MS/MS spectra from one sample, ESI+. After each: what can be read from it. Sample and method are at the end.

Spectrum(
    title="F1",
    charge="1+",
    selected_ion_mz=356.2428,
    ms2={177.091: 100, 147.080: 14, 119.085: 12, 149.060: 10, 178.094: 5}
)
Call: [M+NH4]+ of C19H30O5: Piperonyl butoxide, CCCCOCCOCCOCc1cc2c(cc1CCC)OCO2. (p = 0.92). tR 398 s.
Peak formulas, by exact mass: 119.085 C9H11+; 147.080 C10H11O+; 149.060 C9H9O2+; 177.091 C11H13O2+ (*Cc1cc2c(cc1CCC)OCO2)
Candidates for C19H30O5 [M+NH4]+, with the chance of each: Piperonyl butoxide, CCCCOCCOCCOCc1cc2c(cc1CCC)OCO2 0.92; other 0.08

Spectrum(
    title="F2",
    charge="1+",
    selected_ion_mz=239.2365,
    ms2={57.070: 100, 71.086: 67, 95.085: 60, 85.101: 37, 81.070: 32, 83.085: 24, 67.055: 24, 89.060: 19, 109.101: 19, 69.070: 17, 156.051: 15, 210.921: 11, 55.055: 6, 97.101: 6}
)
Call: Composition C16H31O+; not identified further. Class: Fatty Acyls. (p = 1.00). tR 456 s.
Peak formulas, by exact mass: 55.055 C4H7+ (loss of C12H24O); 57.070 C4H9+ (loss of C12H22O); 67.055 C5H7+ (loss of C11H24O); 69.070 C5H9+ (loss of C11H22O); 71.086 C5H11+ (loss of C11H20O); 81.070 C6H9+ (loss of C10H22O); 83.085 C6H11+ (loss of C10H20O); 85.101 C6H13+ (loss of C10H18O); 95.085 C7H11+ (loss of C9H20O); 97.101 C7H13+ (loss of C9H18O); 109.101 C8H13+ (loss of C8H18O)

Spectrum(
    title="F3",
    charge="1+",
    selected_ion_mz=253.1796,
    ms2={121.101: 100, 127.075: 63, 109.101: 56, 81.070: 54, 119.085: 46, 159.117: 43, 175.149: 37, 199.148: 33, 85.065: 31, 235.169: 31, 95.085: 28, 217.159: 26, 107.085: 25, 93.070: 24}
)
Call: Ion C15H25O3+, likely [M+H]+ of C15H24O3; structure open. (p = 0.94). tR 299 s.
Peak formulas, by exact mass: 81.070 C6H9+ (loss of C9H16O3); 85.065 C5H9O+ (loss of C10H16O2); 93.070 C7H9+ (loss of C8H16O3); 95.085 C7H11+ (loss of C8H14O3); 107.085 C8H11+ (loss of C7H14O3); 109.101 C8H13+ (loss of C7H12O3); 119.085 C9H11+ (loss of C6H14O3); 121.101 C9H13+ (loss of C6H12O3); 127.075 C7H11O2+ (loss of C8H14O); 159.117 C12H15+ (loss of C3H10O3); 175.149 C13H19+ (loss of C2H6O3); 199.148 C15H19+ (loss of 3 H2O); 217.159 C15H21O+ (loss of 2 H2O); 235.169 C15H23O2+ (loss of H2O)
Candidates for C15H24O3 [M+H]+, with the chance of each: tricinonoic acid, C=C(C=CC(CCC(C)=O)C(C)C)CCC(=O)O 0.15; 7-methylidene-10-oxo-4-propan-2-ylundec-5-enoic acid, C=C(C=CC(CCC(=O)O)C(C)C)CCC(C)=O 0.08; other 0.77

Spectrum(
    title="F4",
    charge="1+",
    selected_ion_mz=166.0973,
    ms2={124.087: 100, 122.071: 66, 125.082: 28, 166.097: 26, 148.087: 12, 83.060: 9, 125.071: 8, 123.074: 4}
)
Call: Ion C8H12N3O+, likely [M+H]+ of C8H11N3O; structure open. (p = 0.88). tR 620 s.
Peak formulas, by exact mass: 83.060 C4H7N2+ (loss of C4H5NO); 122.071 C6H8N3+ (loss of C2H4O); 124.087 C6H10N3+ (loss of C2H2O); 125.071 C6H9N2O+ (loss of C2H3N); 148.087 C8H10N3+ (loss of H2O); 166.097 C8H12N3O+ (precursor)
Candidates for C8H11N3O [M+H]+, with the chance of each: N-[(2-methylpyrimidin-4-yl)methyl]acetamide, CC(=O)NCc1ccnc(C)n1 0.05; CC(=O)Cc1cnc(C)nc1N (in silico) 0.05; Cc1ncc(CCC=O)c(N)n1 (in silico) 0.03; other 0.87

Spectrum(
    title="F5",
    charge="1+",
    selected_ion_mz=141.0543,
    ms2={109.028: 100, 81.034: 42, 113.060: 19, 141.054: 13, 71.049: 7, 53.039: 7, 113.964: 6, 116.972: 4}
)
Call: Composition C7H9O3+; not identified further. (p = 1.00). tR 343 s.
Peak formulas, by exact mass: 53.039 C4H5+ (loss of C3H4O3); 71.049 C4H7O+ (loss of C3H2O2); 81.034 C5H5O+ (loss of C2H4O2); 109.028 C6H5O2+ (loss of CH4O); 113.060 C6H9O2+ (loss of CO); 141.054 C7H9O3+ (precursor)

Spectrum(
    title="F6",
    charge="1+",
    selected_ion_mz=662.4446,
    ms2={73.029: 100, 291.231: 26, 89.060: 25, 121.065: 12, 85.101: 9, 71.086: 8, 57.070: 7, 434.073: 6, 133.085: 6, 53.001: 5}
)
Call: Ion C34H64NO11+, likely [M+NH4]+ of C34H60O11; structure open. Class: Benzene and substituted derivatives. (p = 0.90). tR 430 s.
Peak formulas, by exact mass: 57.070 C4H9+; 71.086 C5H11+; 73.029 C3H5O2+; 85.101 C6H13+; 89.060 C4H9O2+; 121.065 C8H9O+; 133.085 C6H13O3+; 291.231 C19H31O2+
Candidates for C34H60O11 [M+NH4]+, with the chance of each: CCCCCCCCCc1ccc(OCCOCCOCCOCCOCCOCCOCCOCCOCCOC=O)cc1 (in silico) 0.14; CCCCCCCCCc1ccc(OCCOCCOCCOCCOCCOCCOCCOCCOCCC(=O)O)cc1 0.13; CCCCCCCCCc1ccc(OCCOCCOCCOCCOCCOCCOCCOCCOCC(=O)OC)cc1 0.05; other 0.68

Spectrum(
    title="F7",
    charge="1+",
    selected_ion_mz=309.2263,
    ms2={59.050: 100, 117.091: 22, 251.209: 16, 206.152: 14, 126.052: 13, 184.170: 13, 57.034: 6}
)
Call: Ion C15H33O6+, likely [M+H]+ of C15H32O6; structure open. Class: Organooxygen compounds. (p = 0.89). tR 201 s.
Peak formulas, by exact mass: 57.034 C3H5O+; 59.050 C3H7O+; 117.091 C6H13O2+ (loss of C9H20O4)
Candidates for C15H32O6 [M+H]+, with the chance of each: PPG (5), CC(O)COC(C)COC(C)COC(C)COC(C)CO 0.10; other 0.90

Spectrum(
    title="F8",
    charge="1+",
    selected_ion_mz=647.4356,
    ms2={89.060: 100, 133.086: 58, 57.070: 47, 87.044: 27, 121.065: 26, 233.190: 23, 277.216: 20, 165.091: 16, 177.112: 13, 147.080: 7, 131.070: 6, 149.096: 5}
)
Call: Ion C34H63O11+, likely [M+H]+ of C34H62O11; structure open. Class: Benzene and substituted derivatives. (p = 0.92). tR 382 s.
Peak formulas, by exact mass: 57.070 C4H9+; 87.044 C4H7O2+; 89.060 C4H9O2+; 121.065 C8H9O+; 131.070 C6H11O3+; 133.086 C6H13O3+; 147.080 C10H11O+; 149.096 C10H13O+; 165.091 C10H13O2+; 177.112 C8H17O4+; 233.190 C16H25O+; 277.216 C18H29O2+
Candidates for C34H62O11 [M+H]+, with the chance of each: Oxtoxynol-10, CC(C)(C)CC(C)(C)c1ccc(OCCOCCOCCOCCOCCOCCOCCOCCOCCOCCO)cc1 0.46; other 0.54

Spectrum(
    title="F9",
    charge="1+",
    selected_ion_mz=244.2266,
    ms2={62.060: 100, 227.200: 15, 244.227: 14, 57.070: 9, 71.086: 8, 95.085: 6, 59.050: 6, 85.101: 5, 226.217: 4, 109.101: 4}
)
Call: [M+H]+, C14H29NO2, CCCCCCCCCCCC(=O)NCCO, N-lauroylethanolamine [level 2] Chain, branch and double-bond positions are not determined. Belongs to Organic nitrogen compounds / Organonitrogen compounds. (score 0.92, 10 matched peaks). tR 338 s.
Peak formulas, by exact mass: 57.070 C4H9+ (loss of C10H21NO2); 62.060 C2H8NO+ (loss of C12H22O); 71.086 C5H11+ (loss of C9H19NO2); 95.085 C7H11+ (loss of C7H19NO2); 109.101 C8H13+ (loss of C6H17NO2); 226.217 C14H28NO+ (loss of H2O); 227.200 C14H27O2+ (loss of NH3); 244.227 C14H30NO2+ (precursor)

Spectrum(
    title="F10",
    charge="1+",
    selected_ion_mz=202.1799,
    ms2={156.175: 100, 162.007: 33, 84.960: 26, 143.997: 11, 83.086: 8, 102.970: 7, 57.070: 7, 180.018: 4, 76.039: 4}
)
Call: Ion C11H24NO2+, likely [M+H]+ of C11H23NO2; structure open. Class: Carboxylic acids and derivatives. (p = 0.99). tR 236 s.
Peak formulas, by exact mass: 57.070 C4H9+ (loss of C7H15NO2); 76.039 C2H6NO2+ (loss of C9H18); 83.086 C6H11+ (loss of C5H13NO2); 156.175 C10H22N+ (loss of CH2O2)
Candidates for C11H23NO2 [M+H]+, with the chance of each: 2-aminoundecanoic acid, CCCCCCCCCC(N)C(=O)O 0.45; CC(C)CCCCCCC(N)C(=O)O (in silico) 0.07; other 0.48

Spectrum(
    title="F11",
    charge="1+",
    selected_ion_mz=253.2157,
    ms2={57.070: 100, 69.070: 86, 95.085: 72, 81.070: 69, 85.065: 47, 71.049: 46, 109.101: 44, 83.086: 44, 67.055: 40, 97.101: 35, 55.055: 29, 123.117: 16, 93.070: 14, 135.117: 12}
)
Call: Composition C16H29O2+; not identified further. Class: Fatty Acyls. (p = 1.00). tR 376 s.
Peak formulas, by exact mass: 55.055 C4H7+ (loss of C12H22O2); 57.070 C4H9+ (loss of C12H20O2); 67.055 C5H7+ (loss of C11H22O2); 69.070 C5H9+ (loss of C11H20O2); 71.049 C4H7O+ (loss of C12H22O); 81.070 C6H9+ (loss of C10H20O2); 83.086 C6H11+ (loss of C10H18O2); 85.065 C5H9O+ (loss of C11H20O); 93.070 C7H9+ (loss of C9H20O2); 95.085 C7H11+ (loss of C9H18O2); 97.101 C7H13+ (loss of C9H16O2); 109.101 C8H13+ (loss of C8H16O2); 123.117 C9H15+ (loss of C7H14O2); 135.117 C10H15+ (loss of C6H14O2)

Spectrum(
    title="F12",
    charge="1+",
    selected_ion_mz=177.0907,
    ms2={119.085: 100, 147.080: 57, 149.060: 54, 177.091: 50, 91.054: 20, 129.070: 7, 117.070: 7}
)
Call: Composition C11H13O2+; not identified further. Class: Benzodioxoles. (p = 1.00). tR 398 s.
Peak formulas, by exact mass: 91.054 C7H7+ (loss of C4H6O2); 117.070 C9H9+ (loss of C2H4O2); 119.085 C9H11+ (loss of C2H2O2); 129.070 C10H9+ (loss of CH4O2); 147.080 C10H11O+ (loss of CH2O); 149.060 C9H9O2+ (loss of C2H4); 177.091 C11H13O2+ (precursor)

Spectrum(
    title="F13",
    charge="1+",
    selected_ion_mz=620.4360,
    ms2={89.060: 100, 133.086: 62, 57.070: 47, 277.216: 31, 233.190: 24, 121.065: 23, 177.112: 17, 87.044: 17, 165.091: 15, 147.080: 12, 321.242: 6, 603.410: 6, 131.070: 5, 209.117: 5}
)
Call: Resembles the [M+NH4]+ spectrum of Nonoxynol-9 (CCCCCCCCCc1ccc(OCCOCCOCCOCCOCCOCCOCCOCCOCCO)cc1, m/z 634.4525); the precursor differs by -CH2. So [M+NH4]+ of C32H58O10. Likely change: one CH2 fewer (demethylated form or lower homolog). tR 380 s.
Peak formulas, by exact mass: 57.070 C4H9+; 87.044 C4H7O2+; 89.060 C4H9O2+; 121.065 C8H9O+; 131.070 C6H11O3+; 133.086 C6H13O3+; 147.080 C10H11O+; 165.091 C10H13O2+; 177.112 C8H17O4+; 209.117 C12H17O3+; 233.190 C16H25O+; 277.216 C18H29O2+; 321.242 C20H33O3+; 603.410 C32H59O10+ (loss of NH3)

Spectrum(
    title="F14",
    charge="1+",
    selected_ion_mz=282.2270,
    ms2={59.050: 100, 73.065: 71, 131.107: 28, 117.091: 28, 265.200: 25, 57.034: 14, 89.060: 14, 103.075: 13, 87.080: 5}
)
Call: Ion C13H32NO5+, likely [M+NH4]+ of C13H28O5; structure open. Class: Organooxygen compounds. (p = 0.97). tR 204 s.
Peak formulas, by exact mass: 57.034 C3H5O+; 59.050 C3H7O+; 73.065 C4H9O+; 87.080 C5H11O+ (loss of C8H21NO4); 89.060 C4H9O2+ (loss of C9H23NO3); 103.075 C5H11O2+ (loss of C8H21NO3); 117.091 C6H13O2+ (loss of C7H19NO3); 131.107 C7H15O2+ (loss of C6H17NO3); 265.200 C13H29O5+ (loss of NH3)
Candidates for C13H28O5 [M+NH4]+, with the chance of each: 3-[3-[3-(3-methoxypropoxy)propoxy]propoxy]propan-1-ol, COCCCOCCCOCCCOCCCO 0.13; CCOCCOCCCOCCCOCCOC (in silico) 0.05; COCCCOCCCOCCCOCCOC (in silico) 0.03; other 0.79

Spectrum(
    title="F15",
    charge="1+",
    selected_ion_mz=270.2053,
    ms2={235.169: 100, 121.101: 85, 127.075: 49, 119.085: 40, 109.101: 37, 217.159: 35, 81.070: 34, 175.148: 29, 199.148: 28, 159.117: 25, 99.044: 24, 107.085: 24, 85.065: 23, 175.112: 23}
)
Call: Ion C15H28NO3+, likely [M+NH4]+ of C15H24O3; structure open. (p = 0.95). tR 300 s.
Peak formulas, by exact mass: 81.070 C6H9+ (loss of C9H19NO3); 85.065 C5H9O+ (loss of C10H19NO2); 99.044 C5H7O2+ (loss of C10H21NO); 107.085 C8H11+ (loss of C7H17NO3); 109.101 C8H13+ (loss of C7H15NO3); 119.085 C9H11+ (loss of C6H17NO3); 121.101 C9H13+ (loss of C6H15NO3); 127.075 C7H11O2+ (loss of C8H17NO); 159.117 C12H15+ (loss of C3H13NO3); 175.112 C12H15O+ (loss of C3H13NO2); 175.148 C13H19+ (loss of C2H9NO3); 199.148 C15H19+ (loss of H9NO3); 217.159 C15H21O+ (loss of 2 H2O + NH3); 235.169 C15H23O2+ (loss of H2O + NH3)

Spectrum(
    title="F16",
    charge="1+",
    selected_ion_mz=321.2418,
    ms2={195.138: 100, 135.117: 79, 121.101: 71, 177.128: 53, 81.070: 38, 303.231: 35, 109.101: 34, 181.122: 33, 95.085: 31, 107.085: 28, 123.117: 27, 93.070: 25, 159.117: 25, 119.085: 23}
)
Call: Composition C20H33O3+; not identified further. (p = 1.00). tR 311 s.
Peak formulas, by exact mass: 81.070 C6H9+; 93.070 C7H9+; 95.085 C7H11+; 107.085 C8H11+; 109.101 C8H13+; 119.085 C9H11+; 121.101 C9H13+; 123.117 C9H15+ (loss of C11H18O3); 135.117 C10H15+ (loss of C10H18O3); 159.117 C12H15+ (loss of C8H18O3); 177.128 C12H17O+ (loss of C8H16O2); 181.122 C11H17O2+ (loss of C9H16O); 195.138 C12H19O2+ (loss of C8H14O); 303.231 C20H31O2+ (loss of H2O)

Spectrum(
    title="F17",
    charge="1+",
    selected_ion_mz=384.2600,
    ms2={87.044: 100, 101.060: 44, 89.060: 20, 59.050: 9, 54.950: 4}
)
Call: Ion C17H38NO8+, likely [M+NH4]+ of C17H34O8; structure open. (p = 0.99). tR 212 s.
Peak formulas, by exact mass: 59.050 C3H7O+; 87.044 C4H7O2+; 89.060 C4H9O2+; 101.060 C5H9O2+
Candidates for C17H34O8 [M+NH4]+, with the chance of each: CC(=O)OCCOCCOCCOCCOCCOCCOC(C)C 0.18; other 0.82

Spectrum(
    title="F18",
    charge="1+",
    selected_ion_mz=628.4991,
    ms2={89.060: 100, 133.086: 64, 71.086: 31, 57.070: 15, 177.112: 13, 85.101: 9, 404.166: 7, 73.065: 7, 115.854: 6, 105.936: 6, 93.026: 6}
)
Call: Ion C32H70NO10+, likely [M+NH4]+ of C32H66O10; structure open. Class: Organooxygen compounds. (p = 0.95). tR 458 s.
Peak formulas, by exact mass: 57.070 C4H9+; 71.086 C5H11+; 73.065 C4H9O+; 85.101 C6H13+; 89.060 C4H9O2+; 133.086 C6H13O3+; 177.112 C8H17O4+
Candidates for C32H66O10 [M+NH4]+, with the chance of each: CCCCCCCCCCCCCCOCCOCCOCCOCCOCCOCCOCCOCCOCCO 0.50; other 0.50

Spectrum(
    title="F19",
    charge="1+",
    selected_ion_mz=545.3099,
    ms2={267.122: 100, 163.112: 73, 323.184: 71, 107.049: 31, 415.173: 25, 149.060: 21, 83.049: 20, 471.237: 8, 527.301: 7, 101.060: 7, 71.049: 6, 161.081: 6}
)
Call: Composition C31H45O8+; not identified further. Class: Benzene and substituted derivatives. (p = 1.00). tR 466 s.
Peak formulas, by exact mass: 71.049 C4H7O+; 83.049 C5H7O+; 101.060 C5H9O2+; 107.049 C7H7O+; 149.060 C9H9O2+; 161.081 C7H13O4+; 163.112 C11H15O+; 267.122 C14H19O5+; 323.184 C18H27O5+; 471.237 C27H35O7+ (loss of C4H10O); 527.301 C31H43O7+ (loss of H2O)

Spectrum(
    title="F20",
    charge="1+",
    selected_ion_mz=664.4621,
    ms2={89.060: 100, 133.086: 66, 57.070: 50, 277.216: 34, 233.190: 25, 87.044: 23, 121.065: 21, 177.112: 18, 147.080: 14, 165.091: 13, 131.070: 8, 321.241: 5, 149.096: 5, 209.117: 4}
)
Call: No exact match. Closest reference: Nonoxynol-9, CCCCCCCCCc1ccc(OCCOCCOCCOCCOCCOCCOCCOCCOCCO)cc1 ([M+NH4]+ 634.4525), shifted by +30.0106 (+CH2O). Ion C34H66NO11+, neutral C34H62O11. Treat the relationship as a lead only. tR 380 s.
Peak formulas, by exact mass: 57.070 C4H9+; 87.044 C4H7O2+; 89.060 C4H9O2+; 121.065 C8H9O+; 131.070 C6H11O3+; 133.086 C6H13O3+; 147.080 C10H11O+; 149.096 C10H13O+; 165.091 C10H13O2+; 177.112 C8H17O4+; 209.117 C12H17O3+; 277.216 C18H29O2+; 321.241 C20H33O3+

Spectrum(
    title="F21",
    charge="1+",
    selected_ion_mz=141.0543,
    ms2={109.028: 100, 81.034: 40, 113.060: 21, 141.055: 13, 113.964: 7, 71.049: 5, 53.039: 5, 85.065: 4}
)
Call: Composition C7H9O3+; not identified further. (p = 1.00). tR 313 s.
Peak formulas, by exact mass: 53.039 C4H5+ (loss of C3H4O3); 71.049 C4H7O+ (loss of C3H2O2); 81.034 C5H5O+ (loss of C2H4O2); 85.065 C5H9O+ (loss of C2O2); 109.028 C6H5O2+ (loss of CH4O); 113.060 C6H9O2+ (loss of CO); 141.055 C7H9O3+ (precursor)

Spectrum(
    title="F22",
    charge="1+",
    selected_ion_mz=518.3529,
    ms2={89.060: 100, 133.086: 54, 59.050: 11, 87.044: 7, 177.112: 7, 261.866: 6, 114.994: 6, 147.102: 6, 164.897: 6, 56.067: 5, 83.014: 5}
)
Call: Ion C23H52NO11+, likely [M+NH4]+ of C23H48O11; structure open. (p = 0.96). tR 201 s.
Peak formulas, by exact mass: 59.050 C3H7O+; 83.014 C4H3O2+; 87.044 C4H7O2+; 89.060 C4H9O2+; 133.086 C6H13O3+; 147.102 C7H15O3+; 177.112 C8H17O4+

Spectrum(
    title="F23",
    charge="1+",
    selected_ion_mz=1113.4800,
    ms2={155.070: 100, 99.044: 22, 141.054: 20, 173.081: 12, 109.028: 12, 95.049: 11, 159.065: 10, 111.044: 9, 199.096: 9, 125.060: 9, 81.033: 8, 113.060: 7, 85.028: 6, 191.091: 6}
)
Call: Composition C46H81O30+; not identified further. Another ion of the same compound would help confirm this. (p = 0.91). tR 333 s.
Peak formulas, by exact mass: 81.033 C5H5O+; 85.028 C4H5O2+; 95.049 C6H7O+; 99.044 C5H7O2+; 109.028 C6H5O2+; 111.044 C6H7O2+; 113.060 C6H9O2+; 125.060 C7H9O2+; 141.054 C7H9O3+; 155.070 C8H11O3+; 159.065 C7H11O4+; 173.081 C8H13O4+; 191.091 C8H15O5+; 199.096 C10H15O4+

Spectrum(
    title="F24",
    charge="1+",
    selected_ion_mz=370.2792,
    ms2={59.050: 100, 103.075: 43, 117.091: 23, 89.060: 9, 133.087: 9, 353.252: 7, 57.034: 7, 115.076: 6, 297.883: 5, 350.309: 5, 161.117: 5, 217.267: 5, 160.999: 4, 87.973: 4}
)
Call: Ion C17H40NO7+, likely [M+NH4]+ of C17H36O7; structure open. (p = 0.96). tR 209 s.
Peak formulas, by exact mass: 57.034 C3H5O+; 59.050 C3H7O+; 89.060 C4H9O2+; 103.075 C5H11O2+; 115.076 C6H11O2+; 117.091 C6H13O2+; 133.087 C6H13O3+; 161.117 C8H17O3+; 353.252 C17H37O7+ (loss of NH3)
Candidates for C17H36O7 [M+NH4]+, with the chance of each: CC(O)COC(C)COC(C)COC(C)COC(C)COCCO (in silico) 0.10; CC(CO)OCC(C)OCC(C)OCC(C)OCC(C)OCCO (in silico) 0.03; other 0.87

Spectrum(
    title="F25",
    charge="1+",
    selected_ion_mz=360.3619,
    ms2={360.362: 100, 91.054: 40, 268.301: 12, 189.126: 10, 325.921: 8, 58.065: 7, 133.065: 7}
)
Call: Composition C25H46N+; not identified further. (p = 1.00). tR 429 s.
Peak formulas, by exact mass: 58.065 C3H8N+; 91.054 C7H7+; 268.301 C18H38N+ (loss of C7H8); 360.362 C25H46N+ (precursor)

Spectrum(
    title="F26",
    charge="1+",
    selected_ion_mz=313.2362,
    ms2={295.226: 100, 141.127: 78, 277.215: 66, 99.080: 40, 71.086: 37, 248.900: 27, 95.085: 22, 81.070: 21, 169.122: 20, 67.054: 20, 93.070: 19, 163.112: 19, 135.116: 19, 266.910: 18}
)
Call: Ion formula probably C18H33O4+. (p = 0.72). tR 289 s.
Peak formulas, by exact mass: 67.054 C5H7+; 71.086 C5H11+; 81.070 C6H9+; 93.070 C7H9+; 95.085 C7H11+; 99.080 C6H11O+; 135.116 C10H15+ (loss of C8H18O4); 141.127 C9H17O+ (loss of C9H16O3); 163.112 C11H15O+ (loss of C7H18O3); 169.122 C10H17O2+ (loss of C8H16O2); 277.215 C18H29O2+ (loss of 2 H2O); 295.226 C18H31O3+ (loss of H2O)
Candidates for C18H32O4 [M+H]+, with the chance of each: CCCCCC(=O)CCCC(=O)CCCCCCCC(=O)O (in silico) 0.09; other 0.91

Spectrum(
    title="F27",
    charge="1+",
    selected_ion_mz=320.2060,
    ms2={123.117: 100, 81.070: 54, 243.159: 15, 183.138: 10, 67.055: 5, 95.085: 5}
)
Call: Composition C15H30NO6+; not identified further. (p = 1.00). tR 315 s.
Peak formulas, by exact mass: 67.055 C5H7+; 81.070 C6H9+; 95.085 C7H11+; 123.117 C9H15+ (loss of C6H15NO6); 183.138 C11H19O2+ (loss of C4H11NO4); 243.159 C13H23O4+ (loss of C2H7NO2)

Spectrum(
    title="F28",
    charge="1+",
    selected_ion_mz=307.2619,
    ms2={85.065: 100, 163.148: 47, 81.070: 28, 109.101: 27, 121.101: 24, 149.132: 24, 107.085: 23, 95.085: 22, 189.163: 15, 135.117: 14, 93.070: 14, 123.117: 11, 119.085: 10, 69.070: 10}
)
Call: Composition C20H35O2+; not identified further. (p = 1.00). tR 317 s.
Peak formulas, by exact mass: 69.070 C5H9+; 81.070 C6H9+; 85.065 C5H9O+; 93.070 C7H9+; 95.085 C7H11+; 107.085 C8H11+; 109.101 C8H13+ (loss of C12H22O2); 119.085 C9H11+ (loss of C11H24O2); 121.101 C9H13+ (loss of C11H22O2); 123.117 C9H15+ (loss of C11H20O2); 135.117 C10H15+ (loss of C10H20O2); 149.132 C11H17+ (loss of C9H18O2); 163.148 C12H19+ (loss of C8H16O2); 189.163 C14H21+ (loss of C6H14O2)

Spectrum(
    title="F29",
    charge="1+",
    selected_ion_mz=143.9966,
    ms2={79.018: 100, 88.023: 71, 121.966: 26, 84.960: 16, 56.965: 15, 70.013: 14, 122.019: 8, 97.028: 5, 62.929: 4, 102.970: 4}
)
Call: No annotation. tR 358 s.

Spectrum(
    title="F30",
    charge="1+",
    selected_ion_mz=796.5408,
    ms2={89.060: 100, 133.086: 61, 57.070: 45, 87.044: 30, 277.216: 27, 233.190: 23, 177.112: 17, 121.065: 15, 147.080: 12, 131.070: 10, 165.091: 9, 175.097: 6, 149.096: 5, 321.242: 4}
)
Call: Ion C40H78NO14+, likely [M+NH4]+ of C40H74O14; structure open. Class: Benzene and substituted derivatives. (p = 0.98). tR 379 s.
Peak formulas, by exact mass: 57.070 C4H9+; 87.044 C4H7O2+; 89.060 C4H9O2+; 121.065 C8H9O+; 131.070 C6H11O3+; 133.086 C6H13O3+; 147.080 C10H11O+; 149.096 C10H13O+; 165.091 C10H13O2+; 175.097 C8H15O4+; 177.112 C8H17O4+; 233.190 C16H25O+; 277.216 C18H29O2+; 321.242 C20H33O3+
Candidates for C40H74O14 [M+NH4]+, with the chance of each: Triton X-100.13, CC(C)(C)CC(C)(C)c1ccc(OCCOCCOCCOCCOCCOCCOCCOCCOCCOCCOCCOCCOCCO)cc1 0.48; CCCCCCCCc1ccc(OCCOCCOCCOCCOCCOCCOCCOCCOCCOCCOCCOCCOCCO)cc1 0.15; other 0.37

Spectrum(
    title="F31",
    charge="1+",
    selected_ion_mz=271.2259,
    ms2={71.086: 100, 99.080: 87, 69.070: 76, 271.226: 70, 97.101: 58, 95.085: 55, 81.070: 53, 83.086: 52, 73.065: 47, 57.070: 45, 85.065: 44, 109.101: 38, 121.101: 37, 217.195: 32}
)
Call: Composition C16H31O3+; not identified further. (p = 1.00). tR 377 s.
Peak formulas, by exact mass: 57.070 C4H9+; 69.070 C5H9+; 71.086 C5H11+; 73.065 C4H9O+ (loss of C12H22O2); 81.070 C6H9+ (loss of C10H22O3); 83.086 C6H11+ (loss of C10H20O3); 85.065 C5H9O+ (loss of C11H22O2); 95.085 C7H11+ (loss of C9H20O3); 97.101 C7H13+ (loss of C9H18O3); 99.080 C6H11O+ (loss of C10H20O2); 109.101 C8H13+ (loss of C8H18O3); 121.101 C9H13+ (loss of C7H18O3); 217.195 C16H25+ (loss of 3 H2O); 271.226 C16H31O3+ (precursor)

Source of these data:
Sample origin: Homo sapiens
Instrument: Q Exactive
Study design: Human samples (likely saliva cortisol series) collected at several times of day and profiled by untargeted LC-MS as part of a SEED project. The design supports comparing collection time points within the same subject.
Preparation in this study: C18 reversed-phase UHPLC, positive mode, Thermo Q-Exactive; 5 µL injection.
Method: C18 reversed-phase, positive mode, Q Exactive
Time: 10:00
Dataset: SEED - - part 1 Jan 2018
